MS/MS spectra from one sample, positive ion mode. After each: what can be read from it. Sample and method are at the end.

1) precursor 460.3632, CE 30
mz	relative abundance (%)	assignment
88.112	100
102.127	63
119.086	27	C9H11+
129.080	11
149.926	12
159.065	55	C7H11O4+
383.318	41
Call: Ion formula C25H50NO6+; adduct and structure open. Elutes at 20.4 min.

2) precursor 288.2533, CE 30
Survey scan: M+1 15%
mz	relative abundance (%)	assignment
88.076	49	C4H10NO+
106.086	100	C4H12NO2+
197.923	9
227.202	25
263.805	9
288.254	11	C16H34NO3+ precursor
Call: Lauryl diethanolamide, CCCCCCCCCCCC(=O)N(CCO)CCO or a close isomer (C16H33NO3, [M+H]+). Class: Fatty Acyls. Elutes at 20.3 min.
Ranked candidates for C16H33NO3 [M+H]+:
- 0.16 Lauryl diethanolamide, CCCCCCCCCCCC(=O)N(CCO)CCO
- 0.84 something else

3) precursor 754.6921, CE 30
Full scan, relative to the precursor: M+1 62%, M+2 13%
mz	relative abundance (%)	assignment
81.070	10	C6H9+
83.086	8	C6H11+
85.101	6	C6H13+
95.085	15	C7H11+
97.101	14	C7H13+
109.101	12	C8H13+
111.117	6	C8H15+
122.957	2
123.117	9	C9H15+
137.133	3
216.856	3
467.408	14	C29H55O4+
495.441	100	C31H59O4+
496.446	8
509.717	3
523.473	43	C33H63O4+
524.480	5
551.502	6	C35H67O4+
Call: Level 3: TG 43:0 | C46H88O6 | [M+NH4]+. Elutes at 20.4 min.

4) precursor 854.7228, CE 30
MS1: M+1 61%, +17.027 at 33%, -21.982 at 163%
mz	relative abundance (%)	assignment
91.054	20	C7H7+
93.070	22	C7H9+
95.085	57	C7H11+
97.101	20	C7H13+
107.085	19	C8H11+
109.101	38	C8H13+
119.085	22	C9H11+
121.101	38	C9H13+
131.085	23	C10H11+
133.101	19	C10H13+
135.117	34	C10H15+
145.101	18	C11H13+
201.163	24	C15H21+
325.274	31	C20H37O3+
535.472	100	C34H63O4+
555.440	26	C36H59O4+
569.456	54	C37H61O4+
589.519	94	C38H69O4+
Call: Ion C54H96NO6+, likely [M+NH4]+ of C54H92O6; structure open. Class: Glycerolipids. Elutes at 20.3 min.

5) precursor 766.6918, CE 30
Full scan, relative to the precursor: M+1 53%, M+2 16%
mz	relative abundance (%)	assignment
81.070	26	C6H9+
83.086	15	C6H11+
95.085	34	C7H11+
97.101	18	C7H13+
102.128	45
109.101	25	C8H13+
123.117	17	C9H15+
467.409	20	C29H55O4+
479.409	23	C30H55O4+
481.424	15	C30H57O4+
495.440	27	C31H59O4+
507.441	100	C32H59O4+
509.456	14	C32H61O4+
521.456	26	C33H61O4+
523.473	45
535.474	34
563.505	16
591.533	14	C38H71O4+
Call: Ion formula C47H92NO6+; adduct and structure open. Class: Glycerolipids. Elutes at 20.3 min.

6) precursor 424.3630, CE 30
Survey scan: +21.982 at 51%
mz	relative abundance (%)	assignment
88.111	31
89.059	66
102.128	38
133.086	100
155.953	32
239.148	64	C10H23O6+
Call: Ion formula C22H50NO6+; adduct and structure open. Class: Organooxygen compounds. Elutes at 20.4 min.

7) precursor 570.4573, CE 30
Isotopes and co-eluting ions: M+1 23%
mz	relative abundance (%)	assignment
87.044	9	C4H7O2+
88.112	24
89.060	74	C4H9O2+
102.128	11
133.086	100	C6H13O3+
177.113	25	C8H17O4+
371.227	18	C16H35O9+
466.550	8
Call: Ion formula C29H64NO9+; adduct and structure open. Class: Organooxygen compounds. Elutes at 20.4 min.

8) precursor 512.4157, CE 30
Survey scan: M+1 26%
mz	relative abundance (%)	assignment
88.112	42
89.059	100	C4H9O2+
102.128	16
133.085	94	C6H13O3+
168.199	13
177.112	16	C8H17O4+
256.262	17
283.264	14
327.201	15	C14H31O8+
368.239	17
Call: Ion formula C26H58NO8+; adduct and structure open. Class: Organooxygen compounds. Elutes at 20.3 min.

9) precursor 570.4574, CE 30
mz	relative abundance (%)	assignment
60.925	9
88.112	19
89.059	100	C4H9O2+
133.086	97	C6H13O3+
177.113	37	C8H17O4+
371.229	28
Call: Ion C29H64NO9+, likely [M+NH4]+ of C29H60O9; structure open. Class: Organooxygen compounds. Elutes at 20.3 min.
Ranked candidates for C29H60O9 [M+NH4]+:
- 0.26 CCCCCCCCCCCC(C)OCCOCCOCCOCCOCCOCCOCCOCCO
- 0.14 CCCCCCCCCCCCCOCCOCCOCCOCCOCCOCCOCCOCCO
- 0.04 CCCCCCCCCCC(CC)OCCOCCOCCOCCOCCOCCOCCOCCO (in silico)
- 0.03 CCCCCCC(CCCCCC)OCCOCCOCCOCCOCCOCCOCCOCCO (in silico)
- 0.53 something else

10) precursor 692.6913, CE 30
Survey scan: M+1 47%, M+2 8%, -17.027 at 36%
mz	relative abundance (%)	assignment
81.070	56	C6H9+
83.085	69	C6H11+
88.112	33
94.079	29
95.086	100	C7H11+
97.101	72	C7H13+
102.127	43
109.101	100	C8H13+
111.117	34	C8H15+
123.116	43	C9H15+
125.132	36	C9H17+
652.852	30
Call: Tentative composition C45H90NO3+. Elutes at 20.3 min.

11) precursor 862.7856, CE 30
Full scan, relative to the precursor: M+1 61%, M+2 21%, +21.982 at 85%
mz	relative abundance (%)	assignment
102.128	100
400.238	10
483.395	12
575.504	21	C37H67O4+
731.191	12
Call: Ion formula C54H104NO6+; adduct and structure open. Class: Glycerolipids. Elutes at 20.4 min.

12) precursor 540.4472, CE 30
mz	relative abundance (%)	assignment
88.112	45
89.060	97
102.128	32
133.086	100
136.085	13
165.986	16
177.113	38
189.206	15
311.297	20
327.202	46	C14H31O8+
Call: Ion formula C28H62NO8+; adduct and structure open. Class: Organooxygen compounds. Elutes at 20.4 min.

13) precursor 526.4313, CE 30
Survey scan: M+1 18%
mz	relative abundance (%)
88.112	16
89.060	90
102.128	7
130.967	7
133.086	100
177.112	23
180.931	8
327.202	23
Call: Ion C27H60NO8+, likely [M+NH4]+ of C27H56O8; structure open. Class: Organooxygen compounds. Elutes at 20.4 min.
Ranked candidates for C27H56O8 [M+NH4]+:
- 0.19 CCCCCCCCCCCCCOCCOCCOCCOCCOCCOCCOCCO
- 0.10 CCCCCCCCCCCC(C)OCCOCCOCCOCCOCCOCCOCCO (in silico)
- 0.71 something else

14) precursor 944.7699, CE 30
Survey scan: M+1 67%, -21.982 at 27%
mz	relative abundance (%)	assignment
105.070	40	C8H9+
107.085	30	C8H11+
109.101	29	C8H13+
117.070	42	C9H9+
119.085	56	C9H11+
121.101	41	C9H13+
131.085	48	C10H11+
133.101	49	C10H13+
135.117	31	C10H15+
145.101	35	C11H13+
147.117	25	C11H15+
159.117	31	C12H15+
201.163	44	C15H21+
203.179	49	C15H23+
269.227	21
339.289	100	C21H39O3+
623.505	56	C44H65NO+•
625.518	61	C41H69O4+
Call: Ion formula C61H102NO6+; adduct and structure open. Class: Glycerolipids. Elutes at 20.4 min.

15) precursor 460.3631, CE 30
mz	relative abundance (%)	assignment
79.040	16
88.112	100
102.127	77
119.086	36	C9H11+
159.065	97	C7H11O4+
252.717	15
383.316	45	C23H43O4+ loss of C2H7NO2
Call: Ion formula C25H50NO6+; adduct and structure open. Elutes at 20.3 min.

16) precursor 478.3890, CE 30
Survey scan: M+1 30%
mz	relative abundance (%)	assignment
88.112	100	C5H14N+
Call: Ion formula C29H52NO4+; adduct and structure open. Class: Steroids and steroid derivatives. Elutes at 20.4 min.

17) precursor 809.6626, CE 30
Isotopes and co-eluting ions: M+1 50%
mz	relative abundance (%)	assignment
88.112	2
89.963	5
95.085	2	C7H11+
109.101	2	C8H13+
121.101	2	C9H13+
135.117	2	C10H15+
162.942	1
384.305	1
519.445	3
527.407	2
533.457	5
541.424	4	C35H57O4+
547.473	3
555.438	5	C34H60NaO4+
561.489	4
569.456	4	C37H61O4+
583.470	6
809.663	100	C50H90NaO6+ precursor
Call: Ion C50H90NaO6+, likely [M+Na]+ of C50H90O6; structure open. Class: Glycerolipids. Elutes at 20.3 min.

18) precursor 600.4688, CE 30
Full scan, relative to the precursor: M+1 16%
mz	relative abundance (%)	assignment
88.112	23
89.059	84	C4H9O2+
102.128	21
133.086	100	C6H13O3+
177.112	31	C8H17O4+
214.098	12	C14H14O2+•
323.922	12
442.081	13
Call: Ion formula C30H66NO10+; adduct and structure open. Class: Organooxygen compounds. Elutes at 20.4 min.

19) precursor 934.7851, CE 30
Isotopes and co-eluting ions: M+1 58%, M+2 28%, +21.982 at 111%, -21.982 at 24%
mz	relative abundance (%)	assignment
105.070	43	C8H9+
107.086	52	C8H11+
109.101	59	C8H13+
117.070	49	C9H9+
119.085	76	C9H11+
121.101	81	C9H13+
131.086	55	C10H11+
133.102	41	C10H13+
135.117	42	C10H15+
159.116	34	C12H15+
173.133	45	C13H17+
201.165	60
603.539	54
612.514	39
613.517	68	C40H69O4+
614.527	91	C40H70O4+•
615.526	99
617.551	100	C40H73O4+
Call: Tentative composition C60H104NO6+. Elutes at 20.4 min.

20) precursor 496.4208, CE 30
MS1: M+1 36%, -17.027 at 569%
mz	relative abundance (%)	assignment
64.020	17
88.112	25
89.060	94
133.086	100
177.112	22
283.175	58	C12H27O7+
382.671	16
389.362	18	C23H49O4+
399.354	17
Call: Ion formula C26H58NO7+; adduct and structure open. Elutes at 20.4 min.

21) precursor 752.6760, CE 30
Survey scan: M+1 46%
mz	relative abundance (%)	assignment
81.070	10	C6H9+
88.112	100
89.115	16
95.085	14	C7H11+
97.101	9	C7H13+
102.128	10
109.101	15	C8H13+
111.117	8	C8H15+
119.992	8
159.876	8
211.205	7	C14H27O+
249.992	8
467.408	19	C29H55O4+
479.407	13
495.443	18
507.440	32	C32H59O4+
523.476	28
535.474	14
Call: Ion formula C46H90NO6+; adduct and structure open. Class: Glycerolipids. Elutes at 20.4 min.

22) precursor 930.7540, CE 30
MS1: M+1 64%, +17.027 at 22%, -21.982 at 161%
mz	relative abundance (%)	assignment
105.070	55	C8H9+
107.085	47	C8H11+
109.101	36	C8H13+
117.069	48	C9H9+
119.085	66	C9H11+
121.101	44	C9H13+
131.085	66	C10H11+
133.101	54	C10H13+
145.102	50	C11H13+
147.117	31	C11H15+
159.117	44	C12H15+
185.133	33	C14H17+
187.148	30	C14H19+
201.164	79	C15H21+
203.180	28
325.274	42	C20H37O3+
327.289	75	C20H39O3+
611.501	100	C40H67O4+
Call: Ion C60H100NO6+, likely [M+NH4]+ of C60H96O6; structure open. Class: Glycerolipids. Elutes at 20.3 min.

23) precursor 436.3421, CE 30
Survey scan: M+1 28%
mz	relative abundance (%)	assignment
67.040	12
74.096	24	C4H12N+
77.903	15
88.112	44	C5H14N+
102.128	15	C6H16N+
149.023	100	C8H5O3+
160.919	14
167.034	26	C8H7O4+
377.258	12
Call: Ion formula C26H46NO4+; adduct and structure open. Elutes at 20.4 min.
Ranked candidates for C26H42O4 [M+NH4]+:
- 0.10 Dinonyl phthalate, CCCCCCCCCOC(=O)c1ccccc1C(=O)OCCCCCCCCC
- 0.04 Octyl decyl phthalate, CCCCCCCCCCOC(=O)c1ccccc1C(=O)OCCCCCCCC
- 0.86 something else

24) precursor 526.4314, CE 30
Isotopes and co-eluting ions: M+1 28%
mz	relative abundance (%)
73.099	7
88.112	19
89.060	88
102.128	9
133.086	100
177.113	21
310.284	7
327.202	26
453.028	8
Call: Ion C27H60NO8+, likely [M+NH4]+ of C27H56O8; structure open. Class: Organooxygen compounds. Elutes at 20.3 min.
Ranked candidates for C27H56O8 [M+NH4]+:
- 0.19 CCCCCCCCCCCCCOCCOCCOCCOCCOCCOCCOCCO
- 0.10 CCCCCCCCCCCC(C)OCCOCCOCCOCCOCCOCCOCCO (in silico)
- 0.71 something else

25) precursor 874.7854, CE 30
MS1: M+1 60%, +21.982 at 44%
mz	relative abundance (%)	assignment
95.085	23	C7H11+
102.128	66
109.101	31	C8H13+
123.001	23
325.275	33	C23H35N+•
575.500	47
587.502	37	C38H67O4+
589.519	100	C38H69O4+
833.603	21
859.846	25
Call: Ion formula C55H104NO6+; adduct and structure open. Class: Glycerolipids. Elutes at 20.3 min.

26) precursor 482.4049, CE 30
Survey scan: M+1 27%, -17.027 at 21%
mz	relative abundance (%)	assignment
88.112	26
89.059	100
102.128	15
133.086	96
177.112	36
283.175	57	C12H27O7+
293.708	12
Call: Ion formula C25H56NO7+; adduct and structure open. Class: Organooxygen compounds. Elutes at 20.3 min.

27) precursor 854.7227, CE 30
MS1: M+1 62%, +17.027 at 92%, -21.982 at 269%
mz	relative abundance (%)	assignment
91.054	39	C7H7+
93.070	32	C7H9+
95.086	53	C7H11+
97.101	34	C7H13+
107.085	30	C8H11+
109.101	58	C8H13+
119.085	35	C9H11+
121.102	53	C9H13+
129.070	25	C10H9+
131.086	51	C10H11+
135.117	48	C10H15+
173.132	25	C13H17+
201.165	48
267.209	24
341.304	36	C21H41O3+
535.471	100	C34H63O4+
569.456	25	C37H61O4+
589.518	44	C38H69O4+
Call: Tentative composition C54H96NO6+. Elutes at 20.4 min.

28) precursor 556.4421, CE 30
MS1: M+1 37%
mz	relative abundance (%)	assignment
68.005	13
88.112	36
89.059	99	C4H9O2+
102.128	29
104.860	11
133.086	100	C6H13O3+
177.113	27
371.228	35	C16H35O9+
Call: Ion formula C28H62NO9+; adduct and structure open. Class: Organooxygen compounds. Elutes at 20.4 min.

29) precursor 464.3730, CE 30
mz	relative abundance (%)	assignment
74.096	100	C4H12N+
88.112	63	C5H14N+
102.128	29	C6H16N+
194.107	9
Call: Ion formula C28H50NO4+; adduct and structure open. Elutes at 20.4 min.

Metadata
Organism: Caenorhabditis elegans
MS platform: Thermo Orbitrap ID-X Tribrid
Genotype: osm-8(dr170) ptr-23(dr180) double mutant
Material: whole worms (day 1 adults)
Time: day 1 adult
Medium: NGM plates with OP50, 51 mM NaCl
Method: positive mode lipidomics, C18
This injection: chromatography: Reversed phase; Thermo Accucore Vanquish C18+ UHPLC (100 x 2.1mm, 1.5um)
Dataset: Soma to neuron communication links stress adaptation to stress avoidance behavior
